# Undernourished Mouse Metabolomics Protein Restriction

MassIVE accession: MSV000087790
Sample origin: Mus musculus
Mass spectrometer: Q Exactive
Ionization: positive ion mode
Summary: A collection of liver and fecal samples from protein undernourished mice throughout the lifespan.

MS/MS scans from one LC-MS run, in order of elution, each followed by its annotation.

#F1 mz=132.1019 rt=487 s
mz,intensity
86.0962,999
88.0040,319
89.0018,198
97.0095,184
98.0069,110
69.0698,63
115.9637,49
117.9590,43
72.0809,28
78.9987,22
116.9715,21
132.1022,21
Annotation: Fragments: 86.0962 C5H12N+, 69.0698 C5H9+. Likely formula C6H13NO2 ([M+H]+, ion C6H14NO2+).
Candidates for C6H13NO2 [M+H]+, with the chance of each: 0.13 Leucine, CC(C)CC(N)C(=O)O; 0.06 Isoleucine, CCC(C)C(N)C(=O)O; 0.04 Norleucine, CCCCC(N)C(=O)O; 0.77 none of these

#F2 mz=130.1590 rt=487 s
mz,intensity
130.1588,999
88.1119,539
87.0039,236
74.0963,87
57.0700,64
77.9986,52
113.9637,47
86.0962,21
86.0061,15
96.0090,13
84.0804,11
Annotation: Composition C8H20N+; not identified further. May be an in-source fragment.

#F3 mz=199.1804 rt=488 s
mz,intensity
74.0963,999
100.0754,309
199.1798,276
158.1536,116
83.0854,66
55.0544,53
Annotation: Likely formula C11H22N2O ([M+H]+, ion C11H23N2O+).
Candidates for C11H22N2O [M+H]+, with the chance of each: 0.20 3-cyclohexyl-1,1-diethylurea, CCN(CC)C(=O)NC1CCCCC1; 0.80 none of these

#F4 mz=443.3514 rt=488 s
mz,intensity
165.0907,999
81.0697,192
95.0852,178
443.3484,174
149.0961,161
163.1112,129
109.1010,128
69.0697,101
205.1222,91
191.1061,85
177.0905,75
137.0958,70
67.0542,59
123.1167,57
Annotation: Composition C29H47O3+; not identified further.

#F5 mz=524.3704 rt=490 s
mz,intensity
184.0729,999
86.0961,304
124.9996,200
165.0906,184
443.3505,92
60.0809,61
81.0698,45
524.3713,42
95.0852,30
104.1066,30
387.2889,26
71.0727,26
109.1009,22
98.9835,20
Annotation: Fragments are those of a lysophosphatidylcholine. Mass fits LPC 18:0, C26H54NO7P, as [M+H]+.

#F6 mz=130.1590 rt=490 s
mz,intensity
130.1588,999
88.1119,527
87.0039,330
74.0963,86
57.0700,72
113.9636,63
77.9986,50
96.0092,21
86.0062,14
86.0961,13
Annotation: Composition C8H20N+; not identified further. May be an in-source fragment.

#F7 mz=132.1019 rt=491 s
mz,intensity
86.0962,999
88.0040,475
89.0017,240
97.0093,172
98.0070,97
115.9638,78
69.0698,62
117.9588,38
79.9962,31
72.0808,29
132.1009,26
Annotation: Fragment formulas: 86.0962 C5H12N+, 69.0698 C5H9+. Likely formula C6H13NO2 ([M+H]+, ion C6H14NO2+). Likely class: Carboxylic acids and derivatives.
Candidates for C6H13NO2 [M+H]+, with the chance of each: 0.13 Leucine, CC(C)CC(N)C(=O)O; 0.06 Isoleucine, CCC(C)C(N)C(=O)O; 0.04 Norleucine, CCCCC(N)C(=O)O; 0.77 none of these

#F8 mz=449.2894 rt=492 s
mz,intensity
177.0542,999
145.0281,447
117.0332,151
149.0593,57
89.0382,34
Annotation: Fragments: 177.0542 C10H9O3+, 149.0593 C9H9O2+, 145.0281 C9H5O2+, 117.0332 C8H5O+. Likely formula C26H40O6 ([M+H]+, ion C26H41O6+).
Candidates for C26H40O6 [M+H]+, with the chance of each: 0.48 16-feruloyloxypalmitic acid, COc1cc(C=CC(=O)OCCCCCCCCCCCCCCCC(=O)O)ccc1O; 0.03 COC(=O)CCCCCCCCCCCCCCOC(=O)C=Cc1ccc(O)c(OC)c1 (in silico); 0.49 none of these

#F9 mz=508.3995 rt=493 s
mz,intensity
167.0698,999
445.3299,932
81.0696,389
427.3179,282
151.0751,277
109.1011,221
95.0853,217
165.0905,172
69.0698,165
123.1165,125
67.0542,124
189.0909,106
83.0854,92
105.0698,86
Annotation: Composition C30H54NO5+; not identified further.

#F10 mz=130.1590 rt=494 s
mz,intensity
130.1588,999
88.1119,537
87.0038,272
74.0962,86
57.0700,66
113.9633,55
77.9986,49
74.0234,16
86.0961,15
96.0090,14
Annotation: Composition C8H20N+; not identified further. May be an in-source fragment.

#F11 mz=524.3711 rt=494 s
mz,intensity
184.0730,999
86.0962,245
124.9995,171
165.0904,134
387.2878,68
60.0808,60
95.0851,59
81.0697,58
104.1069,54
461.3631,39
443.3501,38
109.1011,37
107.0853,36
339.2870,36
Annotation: Level 3: LPC 18:0 | C26H54NO7P | [M+H]+.

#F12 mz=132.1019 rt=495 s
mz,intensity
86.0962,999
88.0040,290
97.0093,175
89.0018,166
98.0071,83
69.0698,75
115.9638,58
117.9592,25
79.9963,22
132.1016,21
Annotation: Likely formula C6H13NO2 ([M+H]+, ion C6H14NO2+).
Candidates for C6H13NO2 [M+H]+, with the chance of each: 0.13 Leucine, CC(C)CC(N)C(=O)O; 0.06 Isoleucine, CCC(C)C(N)C(=O)O; 0.04 Norleucine, CCCCC(N)C(=O)O; 0.77 none of these

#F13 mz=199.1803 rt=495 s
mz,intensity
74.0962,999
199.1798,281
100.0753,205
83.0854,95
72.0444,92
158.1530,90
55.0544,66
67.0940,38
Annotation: Likely formula C11H22N2O ([M+H]+, ion C11H23N2O+). Likely class: Organic carbonic acids and derivatives.
Candidates for C11H22N2O [M+H]+, with the chance of each: 0.20 3-cyclohexyl-1,1-diethylurea, CCN(CC)C(=O)NC1CCCCC1; 0.80 none of these

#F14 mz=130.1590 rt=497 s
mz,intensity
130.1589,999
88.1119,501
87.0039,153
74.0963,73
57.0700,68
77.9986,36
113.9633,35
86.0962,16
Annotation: Composition C8H20N+; not identified further. Likely class: Organonitrogen compounds. May be an in-source fragment.

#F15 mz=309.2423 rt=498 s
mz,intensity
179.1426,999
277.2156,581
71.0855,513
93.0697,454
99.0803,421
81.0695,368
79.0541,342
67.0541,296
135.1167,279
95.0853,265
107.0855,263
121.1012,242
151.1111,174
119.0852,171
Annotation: Composition C19H33O3+; not identified further.

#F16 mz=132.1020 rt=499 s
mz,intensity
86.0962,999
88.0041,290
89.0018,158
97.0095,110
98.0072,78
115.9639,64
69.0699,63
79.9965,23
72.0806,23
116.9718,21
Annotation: Peaks explained: 86.0962 C5H12N+, 69.0699 C5H9+. Likely formula C6H13NO2 ([M+H]+, ion C6H14NO2+).
Candidates for C6H13NO2 [M+H]+, with the chance of each: 0.13 Leucine, CC(C)CC(N)C(=O)O; 0.06 Isoleucine, CCC(C)C(N)C(=O)O; 0.04 Norleucine, CCCCC(N)C(=O)O; 0.77 none of these

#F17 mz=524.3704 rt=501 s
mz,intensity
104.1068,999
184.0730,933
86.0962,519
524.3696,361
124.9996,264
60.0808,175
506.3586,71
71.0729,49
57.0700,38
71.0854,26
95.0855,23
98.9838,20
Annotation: [M+H]+ of LPC 18:0, C26H54NO7P (rule-based lipid annotation).

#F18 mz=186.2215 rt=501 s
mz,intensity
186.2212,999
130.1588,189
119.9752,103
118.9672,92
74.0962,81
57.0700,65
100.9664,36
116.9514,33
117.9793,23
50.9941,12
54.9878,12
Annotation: Composition C12H28N+; not identified further. Likely class: Organonitrogen compounds.

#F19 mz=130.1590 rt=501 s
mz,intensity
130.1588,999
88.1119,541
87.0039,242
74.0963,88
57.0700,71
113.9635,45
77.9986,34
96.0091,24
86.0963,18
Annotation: Main product ions: 88.1119 C5H14N+, 74.0963 C4H12N+, 57.0700 C4H9+. Composition C8H20N+; not identified further. May be an in-source fragment.

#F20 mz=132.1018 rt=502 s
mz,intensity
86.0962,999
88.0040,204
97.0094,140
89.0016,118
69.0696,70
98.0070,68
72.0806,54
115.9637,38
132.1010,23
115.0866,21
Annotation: Likely formula C6H13NO2 ([M+H]+, ion C6H14NO2+).
Candidates for C6H13NO2 [M+H]+, with the chance of each: 0.13 Leucine, CC(C)CC(N)C(=O)O; 0.06 Isoleucine, CCC(C)C(N)C(=O)O; 0.04 Norleucine, CCCCC(N)C(=O)O; 0.77 none of these
